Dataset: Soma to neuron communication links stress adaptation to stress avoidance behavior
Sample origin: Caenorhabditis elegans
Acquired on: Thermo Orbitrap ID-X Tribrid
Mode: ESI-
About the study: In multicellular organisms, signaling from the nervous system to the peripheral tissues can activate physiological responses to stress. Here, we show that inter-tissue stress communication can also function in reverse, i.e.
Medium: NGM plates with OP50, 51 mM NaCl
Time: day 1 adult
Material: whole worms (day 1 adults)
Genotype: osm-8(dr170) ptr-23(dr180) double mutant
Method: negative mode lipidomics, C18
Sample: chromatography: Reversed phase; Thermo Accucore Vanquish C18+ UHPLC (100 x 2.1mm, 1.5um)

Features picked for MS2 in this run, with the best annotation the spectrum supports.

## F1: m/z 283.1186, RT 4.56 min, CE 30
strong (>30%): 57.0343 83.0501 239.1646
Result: The ion is C14H19O6-. Confidence 0.94.
Assigned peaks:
- 57.0343: C3H5O-
- 83.0501: C5H7O-

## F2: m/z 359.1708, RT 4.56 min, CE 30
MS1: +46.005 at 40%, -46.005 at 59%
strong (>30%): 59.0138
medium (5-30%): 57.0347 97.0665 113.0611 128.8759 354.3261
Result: The ion is C17H27O8-. Confidence 0.99.
Assigned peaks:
- 57.0347: C3H5O-
- 59.0138: C2H3O2-
- 97.0665: C6H9O-
- 113.0611: C6H9O2-

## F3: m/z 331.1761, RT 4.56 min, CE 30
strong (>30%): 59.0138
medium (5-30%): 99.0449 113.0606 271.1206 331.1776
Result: The ion is C16H27O7-. Confidence 0.98.
Assigned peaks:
- 59.0138: C2H3O2-
- 99.0449: C5H7O2-
- 113.0606: C6H9O2-
- 331.1776: C16H27O7- (precursor)

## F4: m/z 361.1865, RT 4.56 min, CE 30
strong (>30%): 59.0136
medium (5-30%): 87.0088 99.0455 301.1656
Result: The ion is C17H29O8-. Confidence 0.97.
Assigned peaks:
- 59.0136: C2H3O2-
- 87.0088: C3H3O3-
- 99.0455: C5H7O2-
- 301.1656: C15H25O6- loss of C2H4O2

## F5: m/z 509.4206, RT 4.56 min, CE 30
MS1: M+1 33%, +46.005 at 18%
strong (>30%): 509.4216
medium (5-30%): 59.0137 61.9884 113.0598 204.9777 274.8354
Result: Unknown.

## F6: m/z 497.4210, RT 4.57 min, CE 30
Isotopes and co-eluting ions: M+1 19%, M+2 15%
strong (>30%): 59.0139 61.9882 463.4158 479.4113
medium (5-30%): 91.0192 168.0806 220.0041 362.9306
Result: The ion is C30H57O5-. Confidence 0.93.
Assigned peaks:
- 59.0139: C2H3O2-
- 479.4113: C30H55O4- loss of H2O

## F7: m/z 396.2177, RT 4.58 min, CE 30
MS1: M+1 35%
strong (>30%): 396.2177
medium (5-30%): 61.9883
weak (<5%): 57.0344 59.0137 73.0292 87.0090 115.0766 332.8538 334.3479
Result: Level 4: C24H30NO4-.
Assigned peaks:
- 57.0344: C3H5O-
- 59.0137: C2H3O2-
- 73.0292: C3H5O2-
- 87.0090: C3H3O3-
- 115.0766: C6H11O2-
- 396.2177: C24H30NO4- (precursor)

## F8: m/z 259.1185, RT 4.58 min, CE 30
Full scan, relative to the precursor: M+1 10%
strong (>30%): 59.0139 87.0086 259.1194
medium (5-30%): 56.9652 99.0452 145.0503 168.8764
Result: The ion is C12H19O6-. Confidence 0.99.
Assigned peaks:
- 59.0139: C2H3O2-
- 87.0086: C3H3O3-
- 99.0452: C5H7O2-
- 145.0503: C6H9O4-
- 259.1194: C12H19O6- (precursor)

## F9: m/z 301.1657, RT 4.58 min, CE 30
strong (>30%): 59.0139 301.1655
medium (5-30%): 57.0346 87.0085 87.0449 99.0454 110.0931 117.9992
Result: The ion is C15H25O6-. Confidence 1.00.
Assigned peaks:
- 57.0346: C3H5O-
- 59.0139: C2H3O2-
- 87.0085: C3H3O3-
- 87.0449: C4H7O2-
- 99.0454: C5H7O2-
- 301.1655: C15H25O6- (precursor)

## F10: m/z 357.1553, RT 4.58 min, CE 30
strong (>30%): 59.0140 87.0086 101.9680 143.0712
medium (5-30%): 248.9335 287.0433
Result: The ion is C17H25O8-. Confidence 0.96.
Assigned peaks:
- 59.0140: C2H3O2-
- 87.0086: C3H3O3-
- 143.0712: C7H11O3-

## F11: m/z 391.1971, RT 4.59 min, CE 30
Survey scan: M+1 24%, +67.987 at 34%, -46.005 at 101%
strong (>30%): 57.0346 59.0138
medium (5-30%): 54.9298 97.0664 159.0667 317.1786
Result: The ion is C18H31O9-. Confidence 0.93.
Assigned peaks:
- 57.0346: C3H5O-
- 59.0138: C2H3O2-
- 97.0664: C6H9O-
- 159.0667: C7H11O4-

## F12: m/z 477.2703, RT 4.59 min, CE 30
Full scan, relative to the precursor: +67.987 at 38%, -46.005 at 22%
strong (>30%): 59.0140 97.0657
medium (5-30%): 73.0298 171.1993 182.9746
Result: The ion is C23H41O10-. This ion alone may not settle the call. Confidence 0.91.
Assigned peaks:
- 59.0140: C2H3O2-
- 73.0298: C3H5O2-
- 97.0657: C6H9O-

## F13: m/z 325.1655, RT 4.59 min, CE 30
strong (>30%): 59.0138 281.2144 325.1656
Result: The ion is C17H25O6-. This ion alone may not settle the call. Confidence 0.95.
Assigned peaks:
- 59.0138: C2H3O2-
- 325.1656: C17H25O6- (precursor)

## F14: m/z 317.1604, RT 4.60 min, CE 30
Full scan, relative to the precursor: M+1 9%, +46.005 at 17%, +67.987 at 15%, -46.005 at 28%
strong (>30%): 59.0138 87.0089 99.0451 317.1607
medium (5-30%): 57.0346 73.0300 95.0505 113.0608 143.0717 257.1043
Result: The ion is C15H25O7-. Confidence 0.92.
Assigned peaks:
- 57.0346: C3H5O-
- 59.0138: C2H3O2-
- 73.0300: C3H5O2-
- 87.0089: C3H3O3-
- 95.0505: C6H7O-
- 99.0451: C5H7O2-
- 113.0608: C6H9O2-
- 143.0717: C7H11O3-
- 317.1607: C15H25O7- (precursor)

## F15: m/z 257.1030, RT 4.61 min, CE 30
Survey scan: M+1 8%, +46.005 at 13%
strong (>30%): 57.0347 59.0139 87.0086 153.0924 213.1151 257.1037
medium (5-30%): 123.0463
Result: The ion is C12H17O6-. Confidence 0.99.
Assigned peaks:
- 57.0347: C3H5O-
- 59.0139: C2H3O2-
- 87.0086: C3H3O3-
- 153.0924: C9H13O2-
- 257.1037: C12H17O6- (precursor)

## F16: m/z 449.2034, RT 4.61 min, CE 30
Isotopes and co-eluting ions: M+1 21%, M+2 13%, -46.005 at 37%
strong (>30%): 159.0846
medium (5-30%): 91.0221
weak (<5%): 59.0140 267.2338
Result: No annotation.

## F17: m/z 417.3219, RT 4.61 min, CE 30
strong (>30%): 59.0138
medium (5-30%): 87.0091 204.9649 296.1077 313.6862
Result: The ion is C23H45O6-. Confidence 0.91.
Assigned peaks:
- 59.0138: C2H3O2-
- 87.0091: C3H3O3-

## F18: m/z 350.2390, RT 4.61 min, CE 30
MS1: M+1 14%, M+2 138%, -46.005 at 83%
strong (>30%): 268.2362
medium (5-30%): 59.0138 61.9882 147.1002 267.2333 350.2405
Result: No annotation.

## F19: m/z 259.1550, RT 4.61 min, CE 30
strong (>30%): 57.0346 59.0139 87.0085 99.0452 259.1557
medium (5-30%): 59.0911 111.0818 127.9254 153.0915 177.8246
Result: The ion is C13H23O5-. Confidence 1.00.
Assigned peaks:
- 57.0346: C3H5O-
- 59.0139: C2H3O2-
- 87.0085: C3H3O3-
- 99.0452: C5H7O2-
- 111.0818: C7H11O-
- 153.0915: C9H13O2-
- 259.1557: C13H23O5- (precursor)

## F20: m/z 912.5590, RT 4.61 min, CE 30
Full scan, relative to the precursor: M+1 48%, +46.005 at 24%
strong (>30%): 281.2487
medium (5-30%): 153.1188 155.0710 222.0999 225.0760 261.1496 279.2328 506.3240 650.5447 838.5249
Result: No confident match or formula.

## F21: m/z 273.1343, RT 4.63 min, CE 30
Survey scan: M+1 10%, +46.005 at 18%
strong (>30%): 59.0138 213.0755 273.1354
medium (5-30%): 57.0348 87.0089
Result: The ion is C13H21O6-. Confidence 1.00.
Assigned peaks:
- 57.0348: C3H5O-
- 59.0138: C2H3O2-
- 87.0089: C3H3O3-
- 273.1354: C13H21O6- (precursor)

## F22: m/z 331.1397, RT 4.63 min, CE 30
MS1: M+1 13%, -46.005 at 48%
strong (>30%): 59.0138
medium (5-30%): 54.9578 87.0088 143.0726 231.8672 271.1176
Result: The ion is C15H23O8-. Confidence 0.99.
Assigned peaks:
- 59.0138: C2H3O2-
- 87.0088: C3H3O3-

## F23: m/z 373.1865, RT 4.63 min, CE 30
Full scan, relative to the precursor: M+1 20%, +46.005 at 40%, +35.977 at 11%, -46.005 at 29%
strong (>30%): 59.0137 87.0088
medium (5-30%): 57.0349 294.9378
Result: The ion is C18H29O8-. Confidence 0.98.
Assigned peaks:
- 57.0349: C3H5O-
- 59.0137: C2H3O2-
- 87.0088: C3H3O3-

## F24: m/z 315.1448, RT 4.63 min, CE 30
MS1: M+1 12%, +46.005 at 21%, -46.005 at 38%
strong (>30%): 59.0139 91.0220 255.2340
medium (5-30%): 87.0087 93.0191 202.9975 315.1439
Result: The ion is C15H23O7-. This ion alone may not settle the call. Confidence 0.91.
Assigned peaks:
- 59.0139: C2H3O2-
- 87.0087: C3H3O3-
- 93.0191: C2H5O4-
- 315.1439: C15H23O7- (precursor)

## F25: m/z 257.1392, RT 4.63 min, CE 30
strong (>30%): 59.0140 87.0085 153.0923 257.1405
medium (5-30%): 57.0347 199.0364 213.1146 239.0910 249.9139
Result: The ion is C13H21O5-. Confidence 0.98.
Assigned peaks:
- 57.0347: C3H5O-
- 59.0140: C2H3O2-
- 87.0085: C3H3O3-
- 153.0923: C9H13O2-
- 257.1405: C13H21O5- (precursor)

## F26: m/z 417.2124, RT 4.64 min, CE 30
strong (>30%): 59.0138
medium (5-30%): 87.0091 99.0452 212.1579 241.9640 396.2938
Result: The ion is C20H33O9-. Confidence 0.97.
Assigned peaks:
- 59.0138: C2H3O2-
- 87.0091: C3H3O3-
- 99.0452: C5H7O2-

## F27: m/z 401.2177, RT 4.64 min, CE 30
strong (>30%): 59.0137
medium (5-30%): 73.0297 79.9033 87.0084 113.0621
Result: The ion is C20H33O8-. Confidence 0.98.
Assigned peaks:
- 59.0137: C2H3O2-
- 73.0297: C3H5O2-
- 87.0084: C3H3O3-

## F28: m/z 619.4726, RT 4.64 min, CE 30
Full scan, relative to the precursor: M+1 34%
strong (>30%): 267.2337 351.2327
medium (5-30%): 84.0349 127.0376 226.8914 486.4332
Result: Not annotated.

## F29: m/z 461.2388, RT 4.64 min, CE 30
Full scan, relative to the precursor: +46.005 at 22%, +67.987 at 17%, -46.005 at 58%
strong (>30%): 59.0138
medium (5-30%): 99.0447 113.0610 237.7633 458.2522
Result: The ion is C22H37O10-. Confidence 1.00.
Assigned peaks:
- 59.0138: C2H3O2-
- 99.0447: C5H7O2-
- 113.0610: C6H9O2-

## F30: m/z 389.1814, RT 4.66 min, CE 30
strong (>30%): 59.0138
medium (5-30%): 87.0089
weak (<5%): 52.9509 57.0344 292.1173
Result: The ion is C18H29O9-. Confidence 0.99.
Assigned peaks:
- 57.0344: C3H5O-
- 59.0138: C2H3O2-
- 87.0089: C3H3O3-
